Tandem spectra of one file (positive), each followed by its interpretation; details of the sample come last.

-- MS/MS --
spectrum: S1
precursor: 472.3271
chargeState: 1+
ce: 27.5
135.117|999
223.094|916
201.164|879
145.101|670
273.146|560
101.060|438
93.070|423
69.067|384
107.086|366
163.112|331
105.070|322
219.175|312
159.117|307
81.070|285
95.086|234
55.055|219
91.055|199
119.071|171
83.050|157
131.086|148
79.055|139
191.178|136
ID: C25H46NO7+; most likely C25H42O7 as [M+NH4]+. No structure assigned. Class: Prenol lipids. Estimated probability 0.97.
Peaks:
- 219.175: C15H23O+
- 201.164: C15H21+
- 163.112: C11H15O+
- 159.117: C12H15+
- 145.101: C11H13+
- 135.117: C10H15+
- 131.086: C10H11+
- 119.071: C5H11O3+
- 107.086: C8H11+
- 105.070: C8H9+
- 101.060: C5H9O2+
- 95.086: C7H11+
- 93.070: C7H9+
- 91.055: C7H7+
- 83.050: C5H7O+
- 81.070: C6H9+
- 79.055: C6H7+
- 55.055: C4H7+

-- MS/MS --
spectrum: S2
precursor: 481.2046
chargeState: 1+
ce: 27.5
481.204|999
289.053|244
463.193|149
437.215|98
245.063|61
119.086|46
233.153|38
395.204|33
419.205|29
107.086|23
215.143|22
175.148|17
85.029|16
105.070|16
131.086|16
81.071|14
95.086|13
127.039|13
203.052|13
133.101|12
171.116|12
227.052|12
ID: C22H34NaO10+; most likely C22H34O10 as [M+Na]+. No structure assigned. Estimated probability 0.98.
Peaks:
- 481.204: C22H34NaO10+ (precursor)
- 463.193: C22H32NaO9+ (loss of H2O)
- 437.215: C21H34NaO8+ (loss of CO2)
- 419.205: C21H32NaO7+ (loss of CH2O3)
- 395.204: C19H32NaO7+ (loss of C3H2O3)
- 289.053: C9H14NaO9+
- 245.063: C8H14NaO7+
- 227.052: C8H12NaO6+
- 215.143: C15H19O+
- 203.052: C6H12NaO6+
- 175.148: C13H19+
- 171.116: C13H15+
- 133.101: C10H13+
- 131.086: C10H11+
- 127.039: C6H7O3+
- 119.086: C9H11+
- 107.086: C8H11+
- 105.070: C8H9+
- 95.086: C7H11+
- 85.029: C4H5O2+
- 81.071: C6H9+

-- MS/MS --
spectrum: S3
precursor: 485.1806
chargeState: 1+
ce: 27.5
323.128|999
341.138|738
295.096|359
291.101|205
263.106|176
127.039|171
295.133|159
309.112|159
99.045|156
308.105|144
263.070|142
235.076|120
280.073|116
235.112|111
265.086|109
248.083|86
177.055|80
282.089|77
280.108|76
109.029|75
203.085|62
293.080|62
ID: Ion formula C26H29O9+; adduct and structure open. Estimated probability 0.90.
Peaks:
- 341.138: C20H21O5+
- 323.128: C20H19O4+
- 309.112: C19H17O4+
- 308.105: C19H16O4+•
- 295.133: C19H19O3+
- 295.096: C18H15O4+
- 291.101: C19H15O3+
- 280.073: C17H12O4+•
- 265.086: C17H13O3+
- 263.106: C18H15O2+
- 263.070: C17H11O3+
- 235.112: C17H15O+
- 235.076: C16H11O2+
- 203.085: C16H11+
- 177.055: C10H9O3+
- 127.039: C6H7O3+
- 109.029: C6H5O2+
- 99.045: C5H7O2+

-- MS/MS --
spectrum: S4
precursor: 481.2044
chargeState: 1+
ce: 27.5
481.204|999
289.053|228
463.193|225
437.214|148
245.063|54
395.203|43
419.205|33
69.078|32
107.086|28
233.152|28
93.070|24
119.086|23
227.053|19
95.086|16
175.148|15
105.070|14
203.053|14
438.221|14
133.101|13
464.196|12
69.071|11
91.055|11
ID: C22H34NaO10+; most likely C22H34O10 as [M+Na]+. No structure assigned. Estimated probability 0.98.
Peaks:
- 481.204: C22H34NaO10+ (precursor)
- 463.193: C22H32NaO9+ (loss of H2O)
- 437.214: C21H34NaO8+ (loss of CO2)
- 419.205: C21H32NaO7+ (loss of CH2O3)
- 395.203: C19H32NaO7+ (loss of C3H2O3)
- 289.053: C9H14NaO9+
- 245.063: C8H14NaO7+
- 233.152: C13H22NaO2+
- 227.053: C8H12NaO6+
- 203.053: C6H12NaO6+
- 175.148: C13H19+
- 133.101: C10H13+
- 119.086: C9H11+
- 107.086: C8H11+
- 105.070: C8H9+
- 95.086: C7H11+
- 93.070: C7H9+
- 91.055: C7H7+
- 69.071: C5H9+

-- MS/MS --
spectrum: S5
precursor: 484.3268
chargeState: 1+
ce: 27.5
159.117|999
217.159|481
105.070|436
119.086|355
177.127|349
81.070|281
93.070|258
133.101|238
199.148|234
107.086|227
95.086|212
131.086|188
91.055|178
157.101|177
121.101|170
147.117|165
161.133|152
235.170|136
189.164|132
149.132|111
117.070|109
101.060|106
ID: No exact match. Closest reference: [(2E,6Z,10Z)-7,11-bis(acetyloxymethyl)-3,15-dimethylhexadeca-2,6,10,14-tetraenyl] acetate, CC(=O)OCC=C(C)CCC=C(CCC=C(CCC=C(C)C)COC(C)=O)COC(C)=O ([M+NH4]+ 466.3163), shifted by +18.0106 (+H2O). Ion formula C26H46NO7+. The link is tentative.
Peaks:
- 217.159: C15H21O+
- 199.148: C15H19+
- 177.127: C12H17O+
- 161.133: C12H17+
- 159.117: C12H15+
- 157.101: C12H13+
- 147.117: C11H15+
- 133.101: C10H13+
- 131.086: C10H11+
- 121.101: C9H13+
- 119.086: C9H11+
- 117.070: C9H9+
- 107.086: C8H11+
- 105.070: C8H9+
- 101.060: C5H9O2+
- 95.086: C7H11+
- 93.070: C7H9+
- 91.055: C7H7+
- 81.070: C6H9+

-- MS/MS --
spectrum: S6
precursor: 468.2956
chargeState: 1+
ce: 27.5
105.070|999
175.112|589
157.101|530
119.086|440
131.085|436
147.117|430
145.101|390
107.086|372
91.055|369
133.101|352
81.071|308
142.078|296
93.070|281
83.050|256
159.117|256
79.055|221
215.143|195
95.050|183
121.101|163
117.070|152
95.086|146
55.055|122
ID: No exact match. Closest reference: [(2E,6Z,10Z)-7,11-bis(acetyloxymethyl)-3,15-dimethylhexadeca-2,6,10,14-tetraenyl] acetate, CC(=O)OCC=C(C)CCC=C(CCC=C(CCC=C(C)C)COC(C)=O)COC(C)=O ([M+NH4]+ 466.3163), shifted by +1.9793 (+O -CH2). That gives C25H38O7 ([M+NH4]+). The scaffold is a hypothesis.
Peaks:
- 215.143: C15H19O+
- 175.112: C12H15O+
- 159.117: C12H15+
- 157.101: C12H13+
- 147.117: C11H15+
- 145.101: C11H13+
- 133.101: C10H13+
- 131.085: C10H11+
- 121.101: C9H13+
- 119.086: C9H11+
- 117.070: C9H9+
- 107.086: C8H11+
- 105.070: C8H9+
- 95.086: C7H11+
- 95.050: C6H7O+
- 93.070: C7H9+
- 91.055: C7H7+
- 83.050: C5H7O+
- 81.071: C6H9+
- 79.055: C6H7+
- 55.055: C4H7+

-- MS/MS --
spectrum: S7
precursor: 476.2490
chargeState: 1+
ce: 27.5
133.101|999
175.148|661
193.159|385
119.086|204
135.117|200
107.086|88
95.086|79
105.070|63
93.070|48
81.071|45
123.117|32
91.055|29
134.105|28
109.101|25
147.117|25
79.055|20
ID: C22H38NO10+; most likely C22H34O10 as [M+NH4]+. No structure assigned. Class: Prenol lipids. Estimated probability 0.95.
Peaks:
- 193.159: C13H21O+
- 175.148: C13H19+
- 135.117: C10H15+
- 133.101: C10H13+
- 119.086: C9H11+
- 107.086: C8H11+
- 105.070: C8H9+
- 95.086: C7H11+
- 93.070: C7H9+
- 81.071: C6H9+

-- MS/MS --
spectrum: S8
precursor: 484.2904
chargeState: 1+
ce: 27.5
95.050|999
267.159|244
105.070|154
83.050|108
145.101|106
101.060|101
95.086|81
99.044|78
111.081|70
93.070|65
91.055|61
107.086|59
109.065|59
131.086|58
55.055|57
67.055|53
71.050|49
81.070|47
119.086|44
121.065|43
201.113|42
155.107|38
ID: C25H42NO8+; most likely C25H38O8 as [M+NH4]+. No structure assigned. Estimated probability 0.95.
Peaks:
- 267.159: C15H23O4+
- 201.113: C10H17O4+
- 145.101: C11H13+
- 131.086: C10H11+
- 121.065: C8H9O+
- 119.086: C9H11+
- 111.081: C7H11O+
- 109.065: C7H9O+
- 107.086: C8H11+
- 105.070: C8H9+
- 101.060: C5H9O2+
- 99.044: C5H7O2+
- 95.086: C7H11+
- 95.050: C6H7O+
- 93.070: C7H9+
- 91.055: C7H7+
- 83.050: C5H7O+
- 81.070: C6H9+
- 71.050: C4H7O+
- 67.055: C5H7+
- 55.055: C4H7+

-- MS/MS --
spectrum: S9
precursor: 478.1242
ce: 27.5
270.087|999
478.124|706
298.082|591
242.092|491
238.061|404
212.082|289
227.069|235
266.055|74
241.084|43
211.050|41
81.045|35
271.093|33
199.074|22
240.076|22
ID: No confident match or formula.

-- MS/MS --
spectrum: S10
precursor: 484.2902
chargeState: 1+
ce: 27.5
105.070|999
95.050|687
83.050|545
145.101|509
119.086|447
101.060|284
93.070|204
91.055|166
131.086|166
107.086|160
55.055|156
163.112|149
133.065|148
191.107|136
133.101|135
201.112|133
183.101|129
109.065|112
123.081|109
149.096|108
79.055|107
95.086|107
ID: C25H42NO8+; most likely C25H38O8 as [M+NH4]+. No structure assigned. Estimated probability 0.97.
Peaks:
- 201.112: C10H17O4+
- 191.107: C12H15O2+
- 183.101: C10H15O3+
- 163.112: C11H15O+
- 149.096: C10H13O+
- 145.101: C11H13+
- 133.101: C10H13+
- 133.065: C9H9O+
- 131.086: C10H11+
- 123.081: C8H11O+
- 119.086: C9H11+
- 109.065: C7H9O+
- 107.086: C8H11+
- 105.070: C8H9+
- 101.060: C5H9O2+
- 95.086: C7H11+
- 95.050: C6H7O+
- 93.070: C7H9+
- 91.055: C7H7+
- 83.050: C5H7O+
- 79.055: C6H7+
- 55.055: C4H7+

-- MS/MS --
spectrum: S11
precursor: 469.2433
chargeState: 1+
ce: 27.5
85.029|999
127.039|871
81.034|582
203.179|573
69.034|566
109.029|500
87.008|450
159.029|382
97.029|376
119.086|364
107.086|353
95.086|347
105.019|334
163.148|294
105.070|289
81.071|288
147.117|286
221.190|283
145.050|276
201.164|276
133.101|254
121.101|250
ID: Ion formula C24H37O9+; adduct and structure open. Estimated probability 0.98.
Peaks:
- 221.190: C15H25O+
- 203.179: C15H23+
- 201.164: C15H21+
- 163.148: C12H19+
- 159.029: C6H7O5+
- 147.117: C11H15+
- 145.050: C6H9O4+
- 133.101: C10H13+
- 127.039: C6H7O3+
- 121.101: C9H13+
- 119.086: C9H11+
- 109.029: C6H5O2+
- 107.086: C8H11+
- 105.070: C8H9+
- 105.019: C3H5O4+
- 97.029: C5H5O2+
- 95.086: C7H11+
- 87.008: C3H3O3+
- 85.029: C4H5O2+
- 81.071: C6H9+
- 81.034: C5H5O+
- 69.034: C4H5O+

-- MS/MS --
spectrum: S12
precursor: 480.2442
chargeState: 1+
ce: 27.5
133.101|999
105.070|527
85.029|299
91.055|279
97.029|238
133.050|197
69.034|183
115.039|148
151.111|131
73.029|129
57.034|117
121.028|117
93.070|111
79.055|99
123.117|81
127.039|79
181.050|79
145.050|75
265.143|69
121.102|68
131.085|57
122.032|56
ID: C21H38NO11+; most likely C21H34O11 as [M+NH4]+. No structure assigned. Class: Prenol lipids. Estimated probability 0.95.
Peaks:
- 181.050: C9H9O4+
- 151.111: C10H15O+
- 145.050: C6H9O4+
- 133.101: C10H13+
- 133.050: C5H9O4+
- 131.085: C10H11+
- 127.039: C6H7O3+
- 123.117: C9H15+
- 121.102: C9H13+
- 121.028: C7H5O2+
- 115.039: C5H7O3+
- 105.070: C8H9+
- 97.029: C5H5O2+
- 93.070: C7H9+
- 91.055: C7H7+
- 85.029: C4H5O2+
- 79.055: C6H7+
- 73.029: C3H5O2+
- 69.034: C4H5O+
- 57.034: C3H5O+

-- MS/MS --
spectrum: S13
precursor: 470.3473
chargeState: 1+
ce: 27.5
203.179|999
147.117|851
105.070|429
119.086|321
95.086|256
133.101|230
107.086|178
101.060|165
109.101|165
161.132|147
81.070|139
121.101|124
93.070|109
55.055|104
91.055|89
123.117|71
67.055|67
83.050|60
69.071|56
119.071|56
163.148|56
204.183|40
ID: C26H48NO6+; most likely C26H44O6 as [M+NH4]+. No structure assigned. Estimated probability 1.00.
Peaks:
- 203.179: C15H23+
- 163.148: C12H19+
- 161.132: C12H17+
- 147.117: C11H15+
- 133.101: C10H13+
- 123.117: C9H15+
- 121.101: C9H13+
- 119.086: C9H11+
- 119.071: C5H11O3+
- 109.101: C8H13+
- 107.086: C8H11+
- 105.070: C8H9+
- 101.060: C5H9O2+
- 95.086: C7H11+
- 93.070: C7H9+
- 91.055: C7H7+
- 83.050: C5H7O+
- 81.070: C6H9+
- 69.071: C5H9+
- 67.055: C5H7+
- 55.055: C4H7+

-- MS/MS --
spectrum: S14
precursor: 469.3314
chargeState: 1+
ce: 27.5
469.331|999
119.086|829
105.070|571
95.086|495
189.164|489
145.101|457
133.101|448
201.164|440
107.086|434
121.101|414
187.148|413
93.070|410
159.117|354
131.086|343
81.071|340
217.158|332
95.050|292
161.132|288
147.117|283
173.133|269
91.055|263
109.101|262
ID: Ion formula C30H45O4+; adduct and structure open. Estimated probability 1.00.
Peaks:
- 469.331: C30H45O4+ (precursor)
- 217.158: C15H21O+
- 201.164: C15H21+
- 189.164: C14H21+
- 187.148: C14H19+
- 173.133: C13H17+
- 161.132: C12H17+
- 159.117: C12H15+
- 147.117: C11H15+
- 145.101: C11H13+
- 133.101: C10H13+
- 131.086: C10H11+
- 121.101: C9H13+
- 119.086: C9H11+
- 109.101: C8H13+
- 107.086: C8H11+
- 105.070: C8H9+
- 95.086: C7H11+
- 95.050: C6H7O+
- 93.070: C7H9+
- 91.055: C7H7+
- 81.071: C6H9+

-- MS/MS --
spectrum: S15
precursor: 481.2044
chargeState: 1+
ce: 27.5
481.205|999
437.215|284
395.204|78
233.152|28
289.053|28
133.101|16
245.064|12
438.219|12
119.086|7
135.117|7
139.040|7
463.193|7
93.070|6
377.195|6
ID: C22H34NaO10+; most likely C22H34O10 as [M+Na]+. No structure assigned. Estimated probability 0.96.
Ranked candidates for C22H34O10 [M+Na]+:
- CC1=CC(=O)CC(C)(C)C1CCC(C)OC1OC(COC(=O)CC(=O)O)C(O)C(O)C1O: 0.29
- not listed: 0.71
Peaks:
- 481.205: C22H34NaO10+ (precursor)
- 437.215: C21H34NaO8+ (loss of CO2)
- 395.204: C19H32NaO7+ (loss of C3H2O3)
- 289.053: C9H14NaO9+
- 245.064: C8H14NaO7+
- 233.152: C13H22NaO2+
- 133.101: C10H13+

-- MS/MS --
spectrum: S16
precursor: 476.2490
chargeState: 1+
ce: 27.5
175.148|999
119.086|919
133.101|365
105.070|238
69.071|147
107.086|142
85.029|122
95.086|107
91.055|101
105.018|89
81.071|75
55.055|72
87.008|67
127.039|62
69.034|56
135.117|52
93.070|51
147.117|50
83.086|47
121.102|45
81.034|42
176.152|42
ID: C22H38NO10+; most likely C22H34O10 as [M+NH4]+. No structure assigned. Estimated probability 0.97.
Peaks:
- 175.148: C13H19+
- 147.117: C11H15+
- 135.117: C10H15+
- 133.101: C10H13+
- 127.039: C6H7O3+
- 121.102: C9H13+
- 119.086: C9H11+
- 107.086: C8H11+
- 105.070: C8H9+
- 105.018: C3H5O4+
- 95.086: C7H11+
- 93.070: C7H9+
- 91.055: C7H7+
- 87.008: C3H3O3+
- 85.029: C4H5O2+
- 83.086: C6H11+
- 81.071: C6H9+
- 81.034: C5H5O+
- 69.071: C5H9+
- 69.034: C4H5O+
- 55.055: C4H7+

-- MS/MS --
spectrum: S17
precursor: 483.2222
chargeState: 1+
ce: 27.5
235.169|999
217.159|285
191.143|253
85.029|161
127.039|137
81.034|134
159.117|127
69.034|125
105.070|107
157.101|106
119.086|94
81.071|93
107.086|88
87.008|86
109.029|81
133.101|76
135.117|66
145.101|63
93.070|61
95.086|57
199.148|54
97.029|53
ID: Ion formula C24H35O10+; adduct and structure open. Class: Prenol lipids. Estimated probability 0.97.
Peaks:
- 235.169: C15H23O2+
- 217.159: C15H21O+
- 199.148: C15H19+
- 191.143: C13H19O+
- 159.117: C12H15+
- 157.101: C12H13+
- 145.101: C11H13+
- 135.117: C10H15+
- 133.101: C10H13+
- 127.039: C6H7O3+
- 119.086: C9H11+
- 109.029: C6H5O2+
- 107.086: C8H11+
- 105.070: C8H9+
- 97.029: C5H5O2+
- 95.086: C7H11+
- 93.070: C7H9+
- 87.008: C3H3O3+
- 85.029: C4H5O2+
- 81.071: C6H9+
- 81.034: C5H5O+
- 69.034: C4H5O+

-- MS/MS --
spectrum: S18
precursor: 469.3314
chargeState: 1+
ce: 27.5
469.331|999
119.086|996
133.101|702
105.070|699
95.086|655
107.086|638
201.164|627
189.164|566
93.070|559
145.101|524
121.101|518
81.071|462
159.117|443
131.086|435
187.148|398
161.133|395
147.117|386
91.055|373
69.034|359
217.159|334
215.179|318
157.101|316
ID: Ion formula C30H45O4+; adduct and structure open. Class: Prenol lipids. Estimated probability 1.00.
Peaks:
- 469.331: C30H45O4+ (precursor)
- 217.159: C15H21O+
- 215.179: C16H23+
- 201.164: C15H21+
- 189.164: C14H21+
- 187.148: C14H19+
- 161.133: C12H17+
- 159.117: C12H15+
- 157.101: C12H13+
- 147.117: C11H15+
- 145.101: C11H13+
- 133.101: C10H13+
- 131.086: C10H11+
- 121.101: C9H13+
- 119.086: C9H11+
- 107.086: C8H11+
- 105.070: C8H9+
- 95.086: C7H11+
- 93.070: C7H9+
- 91.055: C7H7+
- 81.071: C6H9+
- 69.034: C4H5O+

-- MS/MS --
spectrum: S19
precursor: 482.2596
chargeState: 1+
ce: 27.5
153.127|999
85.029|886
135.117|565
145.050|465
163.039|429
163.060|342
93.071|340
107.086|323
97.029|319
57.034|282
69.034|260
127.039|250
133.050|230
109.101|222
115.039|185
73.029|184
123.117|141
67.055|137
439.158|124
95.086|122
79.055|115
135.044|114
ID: C21H40NO11+; most likely C21H36O11 as [M+NH4]+. No structure assigned. Class: Prenol lipids. Estimated probability 0.94.
Peaks:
- 163.060: C6H11O5+
- 163.039: C9H7O3+
- 153.127: C10H17O+
- 145.050: C6H9O4+
- 135.117: C10H15+
- 135.044: C8H7O2+
- 133.050: C5H9O4+
- 127.039: C6H7O3+
- 123.117: C9H15+
- 115.039: C5H7O3+
- 109.101: C8H13+
- 107.086: C8H11+
- 97.029: C5H5O2+
- 95.086: C7H11+
- 93.071: C7H9+
- 85.029: C4H5O2+
- 79.055: C6H7+
- 73.029: C3H5O2+
- 69.034: C4H5O+
- 67.055: C5H7+
- 57.034: C3H5O+

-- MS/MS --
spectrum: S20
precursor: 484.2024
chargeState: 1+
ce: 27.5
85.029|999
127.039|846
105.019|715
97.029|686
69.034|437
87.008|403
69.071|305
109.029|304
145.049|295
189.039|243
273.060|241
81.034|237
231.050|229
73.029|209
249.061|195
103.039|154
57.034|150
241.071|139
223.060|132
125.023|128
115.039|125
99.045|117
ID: C19H34NO13+; most likely C19H30O13 as [M+NH4]+. No structure assigned. Estimated probability 0.98.
Peaks:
- 249.061: C9H13O8+
- 241.071: C11H13O6+
- 231.050: C9H11O7+
- 223.060: C11H11O5+
- 189.039: C7H9O6+
- 145.049: C6H9O4+
- 127.039: C6H7O3+
- 125.023: C6H5O3+
- 115.039: C5H7O3+
- 109.029: C6H5O2+
- 105.019: C3H5O4+
- 103.039: C4H7O3+
- 99.045: C5H7O2+
- 97.029: C5H5O2+
- 87.008: C3H3O3+
- 85.029: C4H5O2+
- 81.034: C5H5O+
- 73.029: C3H5O2+
- 69.071: C5H9+
- 69.034: C4H5O+
- 57.034: C3H5O+

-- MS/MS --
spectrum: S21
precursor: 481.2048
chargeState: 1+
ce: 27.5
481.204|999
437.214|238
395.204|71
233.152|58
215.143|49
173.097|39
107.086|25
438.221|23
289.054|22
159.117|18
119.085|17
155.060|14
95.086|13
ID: C22H34NaO10+; most likely C22H34O10 as [M+Na]+. No structure assigned. Estimated probability 0.94.
Ranked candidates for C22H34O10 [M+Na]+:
- CC1=CC(=O)CC(C)(C)C1CCC(C)OC1OC(COC(=O)CC(=O)O)C(O)C(O)C1O: 0.29
- not listed: 0.71
Peaks:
- 481.204: C22H34NaO10+ (precursor)
- 437.214: C21H34NaO8+ (loss of CO2)
- 395.204: C19H32NaO7+ (loss of C3H2O3)
- 233.152: C13H22NaO2+
- 215.143: C15H19O+
- 173.097: C12H13O+
- 159.117: C12H15+
- 119.085: C9H11+
- 107.086: C8H11+
- 95.086: C7H11+

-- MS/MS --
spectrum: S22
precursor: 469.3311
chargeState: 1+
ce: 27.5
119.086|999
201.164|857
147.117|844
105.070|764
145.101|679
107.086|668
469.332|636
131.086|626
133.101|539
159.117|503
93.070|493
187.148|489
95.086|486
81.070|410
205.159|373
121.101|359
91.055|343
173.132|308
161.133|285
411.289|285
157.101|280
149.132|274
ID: C30H45O4+; most likely C30H44O4 as [M+H]+. No structure assigned. Class: Prenol lipids. Estimated probability 0.79.
Ranked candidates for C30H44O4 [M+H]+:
- CC1(C(=O)O)CCC2(C)CCC3(C)C(=C2C1)CC(=O)C1C2(C)CCC(=O)C(C)(C)C2CCC13C: 0.08
- CC1(C)CCC23CCC4(C)C(CCC5C6(C)CC(=O)C(=O)C(C)(C)C6CCC54C)C2C1OC3=O: 0.03
- not listed: 0.89
Peaks:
- 469.332: C30H45O4+ (precursor)
- 411.289: C27H39O3+ (loss of C3H6O)
- 205.159: C14H21O+
- 201.164: C15H21+
- 187.148: C14H19+
- 173.132: C13H17+
- 161.133: C12H17+
- 159.117: C12H15+
- 157.101: C12H13+
- 149.132: C11H17+
- 147.117: C11H15+
- 145.101: C11H13+
- 133.101: C10H13+
- 131.086: C10H11+
- 121.101: C9H13+
- 119.086: C9H11+
- 107.086: C8H11+
- 105.070: C8H9+
- 95.086: C7H11+
- 93.070: C7H9+
- 91.055: C7H7+
- 81.070: C6H9+

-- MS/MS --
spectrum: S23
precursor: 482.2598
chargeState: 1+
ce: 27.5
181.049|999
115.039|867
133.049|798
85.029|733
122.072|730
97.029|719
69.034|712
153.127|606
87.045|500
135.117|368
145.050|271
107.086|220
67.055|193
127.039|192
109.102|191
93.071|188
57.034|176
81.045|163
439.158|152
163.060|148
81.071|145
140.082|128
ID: C21H40NO11+; most likely C21H36O11 as [M+NH4]+. No structure assigned. Estimated probability 0.92.
Ranked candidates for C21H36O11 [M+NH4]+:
- C=CC1(C)CCC(C(C)(C)OC2OC(COC3OCC(O)(CO)C3O)C(O)C(O)C2O)O1: 0.13
- CC1(C)C2CCC(O)(COC3OC(COC4OCC(O)(CO)C4O)C(O)C(O)C3O)C1C2: 0.04
- CC1(C)OC2(C)CCC1CC2OC1OC(COC2OCC(O)(CO)C2O)C(O)C(O)C1O: 0.04
- Linalool oxide D 3-[apiosyl-(1->6)-glucoside], C=CC1(C)CCC(OC2OC(COC3OCC(O)(CO)C3O)C(O)C(O)C2O)C(C)(C)O1: 0.04
- not listed: 0.75
Peaks:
- 181.049: C9H9O4+
- 163.060: C6H11O5+
- 153.127: C10H17O+
- 145.050: C6H9O4+
- 135.117: C10H15+
- 133.049: C5H9O4+
- 127.039: C6H7O3+
- 115.039: C5H7O3+
- 109.102: C8H13+
- 107.086: C8H11+
- 97.029: C5H5O2+
- 93.071: C7H9+
- 87.045: C4H7O2+
- 85.029: C4H5O2+
- 81.071: C6H9+
- 69.034: C4H5O+
- 67.055: C5H7+
- 57.034: C3H5O+

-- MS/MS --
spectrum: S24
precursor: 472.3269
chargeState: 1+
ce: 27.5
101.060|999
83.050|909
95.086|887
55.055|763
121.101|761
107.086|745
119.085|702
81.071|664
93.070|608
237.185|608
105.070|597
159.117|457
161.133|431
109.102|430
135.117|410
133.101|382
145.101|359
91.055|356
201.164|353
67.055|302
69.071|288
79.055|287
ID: C25H46NO7+; most likely C25H42O7 as [M+NH4]+. No structure assigned. Class: Prenol lipids. Estimated probability 0.98.
Peaks:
- 237.185: C15H25O2+
- 201.164: C15H21+
- 161.133: C12H17+
- 159.117: C12H15+
- 145.101: C11H13+
- 135.117: C10H15+
- 133.101: C10H13+
- 121.101: C9H13+
- 119.085: C9H11+
- 109.102: C8H13+
- 107.086: C8H11+
- 105.070: C8H9+
- 101.060: C5H9O2+
- 95.086: C7H11+
- 93.070: C7H9+
- 91.055: C7H7+
- 83.050: C5H7O+
- 81.071: C6H9+
- 79.055: C6H7+
- 69.071: C5H9+
- 67.055: C5H7+
- 55.055: C4H7+

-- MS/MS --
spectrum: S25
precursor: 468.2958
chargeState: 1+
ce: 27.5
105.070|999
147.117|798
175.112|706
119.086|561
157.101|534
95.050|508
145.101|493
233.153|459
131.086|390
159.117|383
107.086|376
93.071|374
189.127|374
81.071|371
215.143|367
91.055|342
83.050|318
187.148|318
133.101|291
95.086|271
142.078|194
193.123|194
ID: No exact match. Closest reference: [(2E,6Z,10Z)-7,11-bis(acetyloxymethyl)-3,15-dimethylhexadeca-2,6,10,14-tetraenyl] acetate, CC(=O)OCC=C(C)CCC=C(CCC=C(CCC=C(C)C)COC(C)=O)COC(C)=O ([M+NH4]+ 466.3163), shifted by +1.9793 (+O -CH2). Likely C25H38O7, observed as [M+NH4]+. The scaffold is a hypothesis.
Peaks:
- 215.143: C15H19O+
- 175.112: C12H15O+
- 159.117: C12H15+
- 157.101: C12H13+
- 147.117: C11H15+
- 145.101: C11H13+
- 133.101: C10H13+
- 131.086: C10H11+
- 119.086: C9H11+
- 107.086: C8H11+
- 105.070: C8H9+
- 95.086: C7H11+
- 95.050: C6H7O+
- 93.071: C7H9+
- 91.055: C7H7+
- 83.050: C5H7O+
- 81.071: C6H9+
